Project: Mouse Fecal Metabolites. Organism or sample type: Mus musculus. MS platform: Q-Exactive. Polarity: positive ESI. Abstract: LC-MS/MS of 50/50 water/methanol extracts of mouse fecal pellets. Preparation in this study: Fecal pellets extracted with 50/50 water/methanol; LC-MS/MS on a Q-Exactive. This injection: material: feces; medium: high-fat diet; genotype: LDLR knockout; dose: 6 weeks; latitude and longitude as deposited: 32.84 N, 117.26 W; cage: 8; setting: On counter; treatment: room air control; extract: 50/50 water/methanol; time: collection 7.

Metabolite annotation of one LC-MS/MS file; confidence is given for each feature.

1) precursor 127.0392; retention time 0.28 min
55.018	16 <C3H3O+ (loss of C3H4O2)>
69.034	100 <C4H5O+ (loss of C2H2O2)>
81.034	55 <C5H5O+ (loss of CH2O2)>
82.065	14
84.960	19
97.028	15 <C5H5O2+ (loss of CH2O)>
99.044	19 <C5H7O2+ (loss of CO)>
108.011	10
109.028	87 <C6H5O2+ (loss of H2O)>
127.039	33 <C6H7O3+ precursor>
Interpretation: Composition C6H7O3+; not identified further. Confidence 1.00.

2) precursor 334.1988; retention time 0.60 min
72.081	8 <C4H10N+>
74.060	15 <C3H8NO+>
86.096	52 <C5H12N+>
101.071	15 <C4H9N2O+>
142.123	9 <C8H16NO+>
143.118	7 <C7H15N2O+>
173.128	13 <C8H17N2O2+>
187.144	100 <C9H19N2O2+>
188.148	10
215.139	26 <C10H19N2O3+>
Interpretation: Ion C14H28N3O6+, likely [M+H]+ of C14H27N3O6; structure open. Confidence 0.96.
Possible structures for C14H27N3O6 [M+H]+ (probability): Thr-Leu-Thr, CC(C)CC(NC(=O)C(N)C(C)O)C(=O)NC(C(=O)O)C(C)O 19%; Thr-Ile-Thr, CCC(C)C(NC(=O)C(N)C(C)O)C(=O)NC(C(=O)O)C(C)O 11%; none of these 70%

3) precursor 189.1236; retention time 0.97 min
84.081	32 <C5H10N+>
86.096	100 <C5H12N+>
87.101	7
129.102	9 <C6H13N2O+ (loss of C2H4O2)>
132.102	62 <C6H14NO2+ (loss of C2H3NO)>
139.984	7
143.118	43 <C7H15N2O+ (loss of CH2O2)>
146.060	22
147.064	15
167.977	11
Interpretation: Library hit: Gly-Ile; C8H16N2O3; [M+H]+; C(NC(=O)CN)(C(=O)O)C(C)CC. Regioisomers cannot be ruled out by MS2.

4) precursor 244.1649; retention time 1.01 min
70.065	74 <C4H8N+>
72.081	39 <C4H10N+>
84.081	56 <C5H10N+>
86.097	100 <C5H12N+>
129.102	38 <C6H13N2O+>
130.086	25 <C6H12NO2+>
133.032	26
147.115	33
182.064	21
228.069	38
Interpretation: Ion C11H22N3O3+, likely [M+H]+ of C11H21N3O3; structure open. Class: Carboxylic acids and derivatives. Confidence 0.83.

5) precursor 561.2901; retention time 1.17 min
72.081	100 <C4H10N+>
86.097	29 <C5H12N+>
106.050	18 <C3H8NO3+>
169.100	15
197.093	24 <C9H13N2O3+>
214.119	83 <C9H16N3O3+>
226.082	15 <C9H12N3O4+>
244.092	25 <C9H14N3O5+>
326.134	15 <C14H20N3O6+>
343.161	61
Interpretation: Ion C23H41N6O10+, likely [M+H]+ of C23H40N6O10; structure open. Confidence 0.99.

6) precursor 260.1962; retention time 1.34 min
84.081	65 <C5H10N+>
86.097	100 <C5H12N+>
120.081	20 <C8H10N+>
129.103	27 <C6H13N2O+>
130.087	21 <C6H12NO2+>
132.102	40 <C6H14NO2+>
144.081	26
147.113	29 <C6H15N2O2+>
159.094	27
245.092	36
Interpretation: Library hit: isoleucyl-lysine; C12H25N3O3; [M+H]+; CCC(C)C(N)C(=O)NC(CCCCN)C(=O)O. A positional isomer or stereoisomer could give the same spectrum.

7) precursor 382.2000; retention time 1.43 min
70.065	15 <C4H8N+>
72.081	33 <C4H10N+>
74.060	18 <C3H8NO+>
86.097	13 <C5H12N+>
101.071	12 <C4H9N2O+>
110.071	24 <C5H8N3+>
128.107	16 <C7H14NO+>
136.076	17 <C8H10NO+>
173.129	100 <C8H17N2O2+>
201.123	30 <C9H17N2O3+>
Interpretation: Ion C18H28N3O6+, likely [M+H]+ of C18H27N3O6; structure open. Confidence 0.96.
Possible structures for C18H27N3O6 [M+H]+ (probability): Thr-Val-Tyr, CC(C)C(NC(=O)C(N)C(C)O)C(=O)NC(Cc1ccc(O)cc1)C(=O)O 50%; Val-Thr-Tyr, CC(C)C(N)C(=O)NC(C(=O)NC(Cc1ccc(O)cc1)C(=O)O)C(C)O 4%; none of these 46%

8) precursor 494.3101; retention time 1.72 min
70.065	77 <C4H8N+>
86.097	34 <C5H12N+>
110.071	81 <C5H8N3+>
130.087	25 <C6H12NO2+>
147.113	40 <C6H15N2O2+>
183.149	58 <C10H19N2O+>
235.119	100 <C11H15N4O2+>
330.192	57 <C17H24N5O2+>
476.299	63 <C23H38N7O4+ (loss of H2O)>
494.309	34 <C23H40N7O5+ precursor>
Interpretation: Ion C23H40N7O5+, likely [M+H]+ of C23H39N7O5; structure open. Confidence 0.98.
Possible structures for C23H39N7O5 [M+H]+ (probability): CC(C)CC(NC(=O)C1CCCN1C(=O)C(N)Cc1cnc[nH]1)C(=O)NC(CCCCN)C(=O)O (in silico) 7%; CCC(C)C(NC(=O)C1CCCN1C(=O)C(N)Cc1cnc[nH]1)C(=O)NC(CCCCN)C(=O)O (in silico) 3%; none of these 90%

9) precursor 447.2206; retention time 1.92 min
70.065	77 <C4H8N+>
72.081	38 <C4H10N+>
86.096	100 <C5H12N+>
116.071	22 <C5H10NO2+>
201.124	18 <C9H17N2O3+>
253.115	11
263.139	12 <C14H19N2O3+>
279.133	17
350.168	23 <C15H25N3NaO5+ (loss of C5H7NO)>
447.222	63 <C20H32N4NaO6+ precursor>
Interpretation: Ion C20H32N4NaO6+, likely [M+Na]+ of C20H32N4O6; structure open. Confidence 0.90.
Possible structures for C20H32N4O6 [M+Na]+ (probability): CC(=O)NC(C)C(=O)NC(C(=O)N1CCCC1C(=O)N1CCCC1C(=O)O)C(C)C (in silico) 11%; none of these 89%

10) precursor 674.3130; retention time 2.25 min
70.065	100 <C4H8N+>
86.096	18 <C5H12N+>
183.149	67 <C10H19N2O+>
200.103	49 <C8H14N3O3+>
201.087	35
211.144	24 <C11H19N2O2+>
218.113	34 <C8H16N3O4+>
219.080	16
339.202	22
428.251	32
Interpretation: Ion C28H48N7O10S+, likely [M+H]+ of C28H47N7O10S; structure open. Class: Polypeptides. Confidence 0.98.

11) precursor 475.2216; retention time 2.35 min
70.065	97 <C4H8N+>
72.081	15 <C4H10N+>
86.096	38 <C5H12N+>
89.060	9 <C4H9O2+>
116.071	7 <C5H10NO2+>
120.081	10 <C8H10N+>
171.076	18 <C7H11N2O3+>
219.080	10
229.154	100 <C11H21N2O3+>
230.158	13
Interpretation: Ion C20H35N4O7S+, likely [M+H]+ of C20H34N4O7S; structure open. Confidence 0.94.
Possible structures for C20H34N4O7S [M+H]+ (probability): CCC(C)C(NC(=O)C1CCCN1C(=O)C(CCSC)NC(=O)C(N)CC(=O)O)C(=O)O (in silico) 8%; CSCCC(NC(=O)C(N)CC(=O)O)C(=O)N1CCCC1C(=O)NC(CC(C)C)C(=O)O (in silico) 4%; none of these 88%

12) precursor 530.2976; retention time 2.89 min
70.065	72 <C4H8N+>
86.096	5 <C5H12N+>
120.081	13 <C8H10N+>
126.022	14
127.087	35 <C6H11N2O+>
155.081	35 <C7H11N2O2+>
209.132	5 <C16H17+>
229.155	100 <C11H21N2O3+>
230.158	13
335.236	8 <C24H31O+>
Interpretation: Ion C27H40N5O6+, likely [M+H]+ of C27H39N5O6; structure open. Confidence 0.97.
Possible structures for C27H39N5O6 [M+H]+ (probability): CCC(C)C(NC(=O)C1CCCN1C(=O)C(Cc1ccccc1)NC(=O)C1CCCN1C(=O)CN)C(=O)O 49%; CC(C)CC(NC(=O)C1CCCN1C(=O)C(Cc1ccccc1)NC(=O)C1CCCN1C(=O)CN)C(=O)O 21%; none of these 30%

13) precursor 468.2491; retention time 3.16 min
86.096	3
99.080	4 <C6H11O+>
271.205	3
285.159	16 <C17H21N2O2+>
301.153	4 <C17H21N2O3+>
343.165	18 <C19H23N2O4+>
344.173	100 <C19H24N2O4+•>
345.177	22
468.250	29 <C26H34N3O5+ precursor>
Interpretation: Composition C26H34N3O5+; not identified further. Possibly formed in the source. Confidence 0.90.

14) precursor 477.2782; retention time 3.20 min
126.022	51 <C2H8NO3S+>
157.101	14 <C12H13+>
159.117	10 <C12H15+>
199.149	10 <C15H19+>
208.064	15 <C7H14NO4S+>
317.226	10
335.236	27
352.263	22 <C24H34NO+>
460.251	13 <C26H38NO4S+ (loss of NH3)>
477.278	100 <C26H41N2O4S+ precursor>
Interpretation: The ion is best explained as C26H41N2O4S+.

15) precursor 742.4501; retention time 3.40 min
70.065	91 <C4H8N+>
86.096	40 <C5H12N+>
120.081	17 <C8H10N+>
127.087	45 <C6H11N2O+>
155.081	49 <C7H11N2O2+>
183.149	100 <C10H19N2O+>
211.144	69 <C11H19N2O2+>
217.133	14 <C13H17N2O+>
231.170	18 <C11H23N2O3+>
441.307	19 <C22H41N4O5+>
Interpretation: Ion C38H60N7O8+, likely [M+H]+ of C38H59N7O8; structure open. Confidence 0.99.
Possible structures for C38H59N7O8 [M+H]+ (probability): CCC(C)C(NC(=O)C(NC(=O)C1CCCN1C(=O)C(Cc1ccccc1)NC(=O)C1CCCN1C(=O)CN)C(C)CC)C(=O)NC(C(=O)O)C(C)C 48%; CCC(C)C(NC(=O)C1CCCN1C(=O)C(Cc1ccccc1)NC(=O)C1CCCN1C(=O)CN)C(=O)NC(CC(C)C)C(=O)NC(C(=O)O)C(C)C 12%; none of these 40%

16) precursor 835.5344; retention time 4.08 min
355.262	5
373.272	3
429.207	4 <C28H29O4+>
429.261	100
430.265	22
431.276	11
Interpretation: Best ion formula, uncertain: C48H76NaO10+. Class: Steroids and steroid derivatives. Confidence 0.85.

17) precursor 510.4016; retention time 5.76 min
57.070	32 <C4H9+>
71.086	31 <C5H11+>
73.029	77 <C3H5O2+>
85.101	22 <C6H13+>
87.044	21 <C4H7O2+>
89.060	100 <C4H9O2+>
133.086	57 <C6H13O3+>
165.091	18 <C10H13O2+>
177.115	18 <C11H15NO+•>
283.175	33 <C12H27O7+>
Interpretation: Ion C26H56NO8+, likely [M+NH4]+ of C26H52O8; structure open. Confidence 0.94.
Possible structures for C26H52O8 [M+NH4]+ (probability): CCCCCCCCCCCCCOCCOCCOCCOCCOCCOCCOC=O (in silico) 5%; CCCCCCCCCCCCCC(=O)OCCOCCOCCOCCOCCOCCO 5%; none of these 90%
